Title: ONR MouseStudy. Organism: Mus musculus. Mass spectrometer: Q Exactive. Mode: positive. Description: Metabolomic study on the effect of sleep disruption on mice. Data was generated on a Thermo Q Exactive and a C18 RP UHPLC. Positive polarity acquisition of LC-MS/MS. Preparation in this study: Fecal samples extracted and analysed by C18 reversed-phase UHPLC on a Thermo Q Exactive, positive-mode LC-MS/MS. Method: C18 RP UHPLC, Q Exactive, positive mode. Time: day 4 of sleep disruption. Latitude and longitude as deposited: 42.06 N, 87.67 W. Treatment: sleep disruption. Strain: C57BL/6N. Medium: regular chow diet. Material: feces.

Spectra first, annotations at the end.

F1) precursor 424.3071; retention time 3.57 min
Strong at m/z 213.1639 [C16H21+], 231.1747 [C16H23O+], 325.2519 [C23H33O+ (CH9NO4 lost)], 335.2370 [C24H31O+ (H11NO4 lost)], 353.2479 [C24H33O2+ (H9NO3 lost)], 354.2510, 371.2581 [C24H35O3+ (2 H2O + NH3 lost)], 372.2613, 389.2687 [C24H37O4+ (H2O + NH3 lost)], 390.2720, 407.2812 [C24H39O5+ (NH3 lost)].
Weak at m/z 95.0856 [C7H11+], 107.0854 [C8H11+], 145.1012 [C11H13+], 147.1166 [C11H15+], 159.1167 [C12H15+], 199.1477 [C15H19+], 209.1322 [C16H17+], 227.1428 [C16H19O+], 245.1531, 259.1696, 343.2648 [C23H35O2+ (CH7NO3 lost)].
F2) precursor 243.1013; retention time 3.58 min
Strong at m/z 107.0491 [C7H7O+ hydroxybenzyl], 123.0440 [C7H7O2+], 133.0648 [C9H9O+].
Weak at m/z 105.0699 [C8H9+], 108.0528, 124.0476, 134.0679, 149.0597 [C9H9O2+ (C6H6O lost)], 216.0476, 243.1015 [precursor].
F3) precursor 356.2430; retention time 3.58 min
Strong at m/z 60.0812 [C3H10N+], 85.0285 [C4H5O2+], 135.1168 [C10H15+], 153.1274 [C10H17O+], 356.2433 [precursor].
Weak at m/z 57.0341 [C3H5O+], 67.0546 [C5H7+], 69.0702 [C5H9+], 79.0544 [C6H7+], 81.0700 [C6H9+], 85.0649 [C5H9O+], 93.0699 [C7H9+], 95.0856 [C7H11+], 97.0649 [C6H9O+], 107.0856 [C8H11+], 109.1012 [C8H13+], 111.0805 [C7H11O+], 136.1202, 144.1019 [C7H14NO2+], 177.1272 [C12H17O+], 195.1379 [C12H19O2+], 203.0702.
F4) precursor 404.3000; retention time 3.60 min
Strong at m/z 60.0813 [C3H10N+], 81.0701 [C6H9+], 85.0285 [C4H5O2+], 95.0855 [C7H11+], 109.1012 [C8H13+], 197.1899 [C13H25O+], 369.2425, 404.3009 [precursor].
Weak at m/z 69.0701 [C5H9+], 83.0856 [C6H11+], 97.1013 [C7H13+], 104.0706 [C4H10NO2+], 107.0858 [C8H11+], 123.1167 [C9H15+], 133.1010 [C10H13+], 147.1170 [C11H15+], 189.1642 [C14H21+], 207.1741 [C14H23O+], 225.1844 [C14H25O2+], 323.2369, 351.2326, 387.2529.
F5) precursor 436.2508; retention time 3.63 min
Strong at m/z 81.0701 [C6H9+], 84.0809, 93.0697 [C7H9+], 97.1012 [C7H13+], 107.0859 [C8H11+], 109.1014 [C8H13+], 121.1013 [C9H13+], 125.0962 [C8H13O+], 149.0960 [C10H13O+], 167.1068 [C10H15O2+], 171.1020 [C9H15O3+], 177.0910 [C11H13O2+], 185.1173 [C10H17O3+], 189.1122 [C9H17O4+], 195.1015 [C11H15O3+], 213.1120 [C11H17O4+], 355.2129 [C19H31O6+ (CH7NO3 lost)], 401.2159 [C20H33O8+ (H2O + NH3 lost)].
Weak at m/z 83.0856 [C6H11+], 119.0856 [C9H11+], 133.1010 [C10H13+], 153.0909 [C9H13O2+].
F6) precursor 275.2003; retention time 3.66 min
Strong at m/z 67.0547 [C5H7+], 81.0700 [C6H9+], 91.0546 [C7H7+], 93.0698 [C7H9+], 105.0697 [C8H9+], 119.0854 [C9H11+], 133.1015 [C10H13+], 147.1170 [C11H15+], 159.1165 [C12H15+], 200.0283, 210.9504, 217.0321, 231.0476, 275.1993 [precursor].
Weak at m/z 55.0548 [C4H7+], 107.0855 [C8H11+], 131.0862 [C10H11+], 145.1011 [C11H13+], 149.0962 [C10H13O+], 244.0415, 257.1908 [C18H25O+ (H2O lost)], 259.0427.
F7) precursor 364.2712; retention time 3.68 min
Strong at m/z 81.0702 [C6H9+], 275.2003 [C18H27O2+ (H11NO4 lost)], 293.2108 [C18H29O3+ (H9NO3 lost)], 294.2140, 311.2212 [C18H31O4+ (2 H2O + NH3 lost)].
Weak at m/z 57.0704 [C4H9+], 69.0703 [C5H9+], 95.0853 [C7H11+], 107.0854 [C8H11+], 109.1010 [C8H13+], 121.1011 [C9H13+], 131.0856 [C10H11+], 133.1015 [C10H13+], 145.1008 [C11H13+], 147.1166 [C11H15+], 149.0961 [C10H13O+], 153.0910 [C9H13O2+], 159.1168 [C12H15+], 167.1070 [C10H15O2+], 257.1902, 276.2039, 312.2246.
F8) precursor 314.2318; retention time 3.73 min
Strong at m/z 85.0286 [C4H5O2+], 314.2321 [precursor].
Weak at m/z 60.0813 [C3H10N+], 81.0702, 86.0319, 95.0855 [C7H11+], 109.1012, 135.1167 [C10H15+], 255.1590 [C14H23O4+ (C3H9N lost)], 279.2318.
F9) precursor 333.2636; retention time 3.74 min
Strong at m/z 67.0546 [C5H7+], 69.0702 [C5H9+], 81.0701 [C6H9+], 83.0857 [C6H11+], 93.0701 [C7H9+], 95.0856 [C7H11+], 97.1014 [C7H13+], 107.0854 [C8H11+], 109.1012 [C8H13+], 121.1013 [C9H13+], 123.1169 [C9H15+], 135.1170 [C10H15+], 243.2106 [C18H27+ (H10O5 lost)], 261.2215 [C18H29O+ (H8O4 lost)], 279.2316 [C18H31O2+ (3 H2O lost)], 280.2343.
Weak at m/z 91.0543 [C7H7+], 133.1011 [C10H13+], 145.1010 [C11H13+], 147.1169 [C11H15+], 161.1327 [C12H17+], 229.0497.
F10) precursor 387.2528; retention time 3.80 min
Strong at m/z 81.0701 [C6H9+], 85.0286 [C4H5O2+], 93.0701 [C7H9+], 95.0854 [C7H11+], 105.0699 [C8H9+], 107.0854 [C8H11+], 119.0856 [C9H11+], 133.1014 [C10H13+], 145.1014 [C11H13+], 147.1173 [C11H15+], 171.1172 [C13H15+], 199.1485 [C15H19+], 209.1327 [C16H17+], 213.1635 [C16H21+], 227.1431 [C16H19O+], 229.1585 [C16H21O+], 307.2040 [C22H27O+ (C2H8O3 lost)], 323.2370 [C23H31O+ (CH2O2 + H2O lost)], 324.2404, 333.2213 [C24H29O+ (3 H2O lost)], 351.2331 [C24H31O2+ (2 H2O lost)], 369.2428 [C24H33O3+ (H2O lost)].
F11) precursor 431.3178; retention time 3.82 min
Strong at m/z 95.0857 [C7H11+], 413.3053 [C27H41O3+ (H2O lost)], 414.3092.
Weak at m/z 81.0701 [C6H9+], 93.0701 [C7H9+], 105.0700 [C8H9+], 107.0857 [C8H11+], 109.1011 [C8H13+], 119.0858 [C9H11+], 121.1011 [C9H13+], 133.1013 [C10H13+], 135.1167 [C10H15+], 145.1012 [C11H13+], 146.0275, 147.1169 [C11H15+], 157.1012 [C12H13+], 159.1168 [C12H15+], 199.1480 [C15H19+], 213.1640 [C16H21+], 227.1806 [C17H23+], 241.1953 [C18H25+], 255.2105 [C19H27+].
F12) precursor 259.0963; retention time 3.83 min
Strong at m/z 121.0649 [C8H9O+], 149.0598 [C9H9O2+], 165.0548 [C9H9O3+ (C6H6O lost)].
Weak at m/z 119.0492 [C8H7O+], 122.0681, 137.0598 [C8H9O2+], 150.0632, 213.0911 [C14H13O2+ (CH2O2 lost)], 241.0859, 259.0963 [precursor].
F13) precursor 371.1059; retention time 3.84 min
Strong at m/z 116.0707 [C5H10NO2+], 228.0480 [C13H10NOS+], 229.0513, 274.0532 [C14H12NO3S+ (C5H7NO lost)].
Weak at m/z 70.0655 [C4H8N+], 149.1326, 256.0428 [C14H10NO2S+], 275.0566, 371.1062 [precursor].
F14) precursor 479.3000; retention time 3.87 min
Strong at m/z 95.0855 [C7H11+], 109.1014 [C8H13+], 121.1011 [C9H13+], 126.0222, 133.1016 [C10H13+], 135.1172 [C10H15+], 145.1015 [C11H13+], 147.1167 [C11H15+], 159.1169 [C12H15+], 161.1328 [C12H17+], 251.1795 [C19H23+], 269.1901 [C19H25O+], 287.2005 [C19H27O2+], 288.2043, 305.2104 [C19H29O3+], 306.2137, 462.2718, 479.3036 [precursor].
Weak at m/z 81.0702 [C6H9+], 93.0700 [C7H9+], 99.0440 [C5H7O2+], 107.0855 [C8H11+].
F15) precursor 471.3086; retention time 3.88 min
Strong at m/z 81.0701 [C6H9+], 93.0699 [C7H9+], 95.0857 [C7H11+], 105.0700 [C8H9+], 107.0856 [C8H11+], 109.1013 [C8H13+], 119.0856 [C9H11+], 121.1013 [C9H13+], 133.1014 [C10H13+], 135.1168 [C10H15+], 145.1014 [C11H13+], 147.1170 [C11H15+], 149.1326 [C11H17+], 159.1171 [C12H15+], 161.1327 [C12H17+], 173.1326 [C13H17+], 175.1482 [C13H19+], 187.1482 [C14H19+], 201.1637 [C15H21+], 425.3044 [C28H41O3+ (CH2O2 lost)], 431.2770 [C26H39O5+ (C3H4 lost)].
Weak at m/z 171.1169 [C13H15+].
F16) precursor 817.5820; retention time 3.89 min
Strong at m/z 159.1170 [C12H15+], 355.2634 [C24H35O2+], 356.2668, 373.2740 [C24H37O3+].
Weak at m/z 81.0701 [C6H9+], 109.1012, 121.1012, 133.1012 [C10H13+], 135.1168 [C10H15+], 145.1013 [C11H13+], 147.1170 [C11H15+], 161.1326 [C12H17+], 173.1326 [C13H17+], 175.1484, 185.1328, 193.1225, 199.1481 [C15H19+], 207.1381, 213.1637 [C16H21+], 319.2417 [C24H31+], 337.2524 [C24H33O+], 374.2771.
F17) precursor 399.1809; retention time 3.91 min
Strong at m/z 195.0993 [C9H16NaO3+], 235.1302 [C12H20NaO3+], 301.2135 [C18H30NaO2+ (H2O4S lost)], 302.2165, 317.2086 [C18H30NaO3+ (H2O3S lost)], 319.2242 [C18H32NaO3+ (SO3 lost)], 335.2195 [C18H32NaO4+ (O2S lost)], 399.1802 [precursor].
Weak at m/z 69.0704, 70.0655, 81.0703 [C6H9+], 95.0856 [C7H11+], 107.0856 [C8H11+], 121.1014 [C9H13+], 196.1027, 201.1256 [C12H18NaO+], 281.0806 [C12H18NaO4S+], 299.0917 [C12H20NaO5S+], 318.2130, 320.2274, 336.2230, 381.3154.
F18) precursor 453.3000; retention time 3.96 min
Strong at m/z 81.0701 [C6H9+], 93.0702 [C7H9+], 95.0855 [C7H11+], 105.0700 [C8H9+], 107.0856 [C8H11+], 109.1012 [C8H13+], 119.0857 [C9H11+], 121.1014 [C9H13+], 133.1014 [C10H13+], 135.1170 [C10H15+], 145.1014 [C11H13+], 147.1168 [C11H15+], 159.1172 [C12H15+], 161.1326 [C12H17+], 173.1328 [C13H17+], 175.1482 [C13H19+], 185.1322, 187.1482 [C14H19+], 199.1482 [C15H19+], 201.1641, 407.2950, 453.2979 [precursor].
F19) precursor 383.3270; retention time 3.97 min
Strong at m/z 70.0654 [C4H8N+], 72.0811 [C4H10N+], 95.0857 [C7H11+], 348.2899 [C22H38NO2+ (H2O + NH3 lost)], 365.3168 [C22H41N2O2+ (H2O lost)], 366.3197.
Weak at m/z 67.0547 [C5H7+], 81.0702 [C6H9+], 85.0286 [C4H5O2+], 91.0543 [C7H7+], 93.0700 [C7H9+], 105.0702 [C8H9+], 107.0491, 107.0857 [C8H11+], 109.1013 [C8H13+], 121.1012 [C9H13+], 131.0492, 133.1010 [C10H13+], 135.1167 [C10H15+], 232.1181, 349.2932.
F20) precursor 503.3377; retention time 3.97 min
Strong at m/z 95.0856 [C7H11+], 105.0700 [C8H9+], 107.0856 [C8H11+], 109.1013 [C8H13+], 119.0857 [C9H11+], 121.1012 [C9H13+], 133.1012 [C10H13+], 145.1013 [C11H13+], 147.1169 [C11H15+], 157.1014 [C12H13+], 159.1169 [C12H15+], 161.1328 [C12H17+], 171.1168 [C13H15+], 173.1326 [C13H17+], 175.1482 [C13H19+], 187.1482 [C14H19+], 189.1637 [C14H21+], 201.1640 [C15H21+], 221.1540 [C14H21O2+], 229.1589, 421.3110 [C29H41O2+ (CH6O4 lost)], 467.3169 [C30H43O4+ (2 H2O lost)].
F21) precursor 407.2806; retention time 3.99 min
Strong at m/z 199.1482 [C15H19+], 213.1638 [C16H21+], 243.1379, 307.2415 [C23H31+], 325.2528 [C23H33O+ (CH6O4 lost)], 335.2369 [C24H31O+ (H8O4 lost)], 353.2479 [C24H33O2+ (3 H2O lost)], 354.2513, 371.2582 [C24H35O3+ (2 H2O lost)], 372.2611, 389.2692 [C24H37O4+ (H2O lost)].
Weak at m/z 95.0856, 107.0855 [C8H11+], 109.1012, 145.1012 [C11H13+], 147.1169 [C11H15+], 159.1169 [C12H15+], 197.1324 [C15H17+], 227.1435, 231.1746 [C16H23O+], 245.1535 [C16H21O2+], 308.2450.
F22) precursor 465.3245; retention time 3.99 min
Strong at m/z 109.0650 [C7H9O+], 253.1950 [C19H25+], 271.2059 [C19H27O+], 289.2157 [C19H29O2+], 290.2195, 447.3097 [C27H43O5+ (H2O lost)].
Weak at m/z 81.0701 [C6H9+], 93.0702 [C7H9+], 95.0857 [C7H11+], 107.0857 [C8H11+], 121.1014 [C9H13+], 126.0222, 133.1016 [C10H13+], 145.1013 [C11H13+], 147.1173 [C11H15+], 159.1169 [C12H15+], 161.1332 [C12H17+], 269.1904, 272.2089, 287.2001 [C19H27O2+], 413.3044, 448.3137.
F23) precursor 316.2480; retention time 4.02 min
Strong at m/z 85.0286 [C4H5O2+], 316.2482 [precursor].
Weak at m/z 60.0813 [C3H10N+], 86.0319, 155.1431 [C10H19O+], 257.1746 [C14H25O4+ (C3H9N lost)].
F24) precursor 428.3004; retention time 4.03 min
Strong at m/z 60.0813 [C3H10N+], 85.0286 [C4H5O2+], 121.1012 [C9H13+], 249.1849 [C16H25O2+], 428.3008 [precursor].
Weak at m/z 81.0701 [C6H9+], 93.0699 [C7H9+], 95.0856 [C7H11+], 107.0856 [C8H11+], 119.0856 [C9H11+], 133.0649 [C9H9O+], 133.1012 [C10H13+], 135.1168 [C10H15+], 137.0962 [C9H13O+], 144.1019 [C7H14NO2+], 147.1168 [C11H15+], 203.1798 [C15H23+], 213.1638 [C16H21+], 231.1745 [C16H23O+], 250.1883, 351.2172 [C20H31O5+ (C3H11NO lost)], 356.2665.
F25) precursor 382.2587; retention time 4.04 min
Strong at m/z 60.0813 [C3H10N+], 85.0286 [C4H5O2+], 161.1326 [C12H17+], 232.1181 [C10H18NO5+], 382.2593 [precursor].
Weak at m/z 67.0546 [C5H7+], 79.0546 [C6H7+], 81.0701 [C6H9+], 83.0857, 91.0543 [C7H7+], 93.0700 [C7H9+], 95.0856 [C7H11+], 105.0699 [C8H9+], 107.0857, 109.1012 [C8H13+], 119.0856 [C9H11+], 133.1014 [C10H13+], 135.1169 [C10H15+], 144.1020 [C7H14NO2+], 173.0448 [C7H9O5+], 221.1541 [C14H21O2+], 233.1215.

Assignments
F1 (424.3071): Ion formula C24H42NO5+; adduct and structure open. Class: Steroids and steroid derivatives. Possibly formed in the source.
F2 (243.1013): [M+H]+ of Equol (C15H14O3); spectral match. Oc1ccc(C2COc3cc(O)ccc3C2)cc1. (Phenylpropanoids and polyketides / Isoflavonoids)
F3 (356.2430): acylcarnitine; CAR 12:2;O; C19H33NO5; [M+H]+.
F4 (404.3000): Fragments are those of a acylcarnitine. Mass fits CAR 14:0;O2, C21H41NO6, as [M+H]+.
F5 (436.2508): Ion C20H38NO9+, likely [M+NH4]+ of C20H34O9; structure open.
F6 (275.2003): Ion formula C18H27O2+; adduct and structure open. Class: Fatty Acyls.
F7 (364.2712): Ion C18H38NO6+, likely [M+NH4]+ of C18H34O6; structure open. Class: Fatty Acyls. Confidence 0.97.
Possible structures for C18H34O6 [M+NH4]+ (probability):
  Phloionic acid, O=C(O)CCCCCCCC(O)C(O)CCCCCCCC(=O)O 0.46
  none of these 0.54
F8 (314.2318): CAR 10:1, C17H31NO4, [M+H]+; acylcarnitine by its class-specific fragments. Double-bond position and branching are not determined.
F9 (333.2636): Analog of 13,14-dihydro Prostaglandin F1-alpha (CCCCCC(O)CCC1C(O)CC(O)C1CCCCCCC(=O)O); mass difference -26.0157, -C2H2. (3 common, 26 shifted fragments) So [M+H]+ of C18H36O5. Reads as C2H2 fewer. Treat the relationship as a lead only.
F10 (387.2528): Ion formula C24H35O4+; adduct and structure open. Class: Steroids and steroid derivatives.
F11 (431.3178): CC(CCCC(CO)C(=O)O)C1CCC2C3C(O)CC4CC(O)CCC4(C)C3CC(O)C12C or a close isomer (C27H46O6, [M+H-2H2O]+). Class: Steroids and steroid derivatives. Confidence 0.91.
Possible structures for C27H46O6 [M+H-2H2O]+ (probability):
  CC(CCCC(CO)C(=O)O)C1CCC2C3C(O)CC4CC(O)CCC4(C)C3CC(O)C12C 0.32
  CC(CCC(O)C(C)C(=O)O)C1CCC2C3C(O)CC4CC(O)CCC4(C)C3CC(O)C12C 0.07
  CC(CC(O)CC(C)C1CCC2C3C(O)CC4CC(O)CCC4(C)C3CC(O)C12C)C(=O)O 0.04
  none of these 0.57
F12 (259.0963): O-Desmethylangolensin, CC(C(=O)c1ccc(O)cc1O)c1ccc(O)cc1; C15H14O4, [M+H]+. No standard was run. Class: Stilbenes.
Possible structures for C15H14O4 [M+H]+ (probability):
  O-Desmethylangolensin, CC(C(=O)c1ccc(O)cc1O)c1ccc(O)cc1 0.97
  none of these 0.03
F13 (371.1059): Ion formula C19H19N2O4S+; adduct and structure open. Class: Carboxylic acids and derivatives. Confidence 0.97.
F14 (479.3000): Ion C27H43O7+, likely [M+H]+ of C27H42O7; structure open. Class: Steroids and steroid derivatives. Confidence 0.96.
F15 (471.3086): Ion formula probably C29H43O5+. Confidence 0.55.
F16 (817.5820): Ion formula C48H81O10+; adduct and structure open. Class: Steroids and steroid derivatives. Confidence 1.00.
Possible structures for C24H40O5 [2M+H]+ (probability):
  Muricholic acid, CC(CCC(=O)O)C1CCC2C3C(O)C(O)C4CC(O)CCC4(C)C3CCC12C 0.30
  none of these 0.70
F17 (399.1809): Ion C18H32NaO6S+, likely [M+Na]+ of C18H32O6S; structure open. Confidence 0.95.
F18 (453.3000): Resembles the [M+H]+ spectrum of a known compound (COC(=O)C1(C)CCC2(C)CCC3(C)C(=CC(=O)C4C5(C)CCC(=O)C(C)(C)C5CCC43C)C2C1, m/z 483.3469); the precursor differs by -C2H6. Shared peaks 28, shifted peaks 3. Likely C29H40O4, observed as [M+H]+. The formula is firmer than the structure.
F19 (383.3270): Ion C22H43N2O3+, likely [M+H]+ of C22H42N2O3; structure open.
F20 (503.3377): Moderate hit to ilexgeninA, CC1CCC2(C(=O)O)CCC3(C)C(=CCC4C5(C)CCC(O)C(C)(C(=O)O)C5CCC43C)C2C1(C)O; C30H46O6 as [M+H]+. The formula is firmer than the structure. Compound class: Lipids and lipid-like molecules > Prenol lipids.
F21 (407.2806): [M+H]+, C24H38O5, CC(CCC(=O)O)C1CCC2C3C(O)CC4CC(O)CCC4(C)C3CC(=O)C12C, 3-alpha-7-beta-12-keto [level 2]. Compound class: Lipids and lipid-like molecules > Steroids and steroid derivatives.
F22 (465.3245): Ion C27H45O6+, likely [M+H]+ of C27H44O6; structure open. Confidence 0.93.
F23 (316.2480): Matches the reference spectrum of CAR 10:0: C17H33NO4, ion [M+H]+. Belongs to acylcarnitine.
F24 (428.3004): Fragments are those of a acylcarnitine. Mass fits CAR 16:2;O2, C23H41NO6, as [M+H]+.
F25 (382.2587): acylcarnitine; CAR 14:3;O; C21H35NO5; [M+H]+. Only the carbons, unsaturation and extra oxygens of the chain are known.
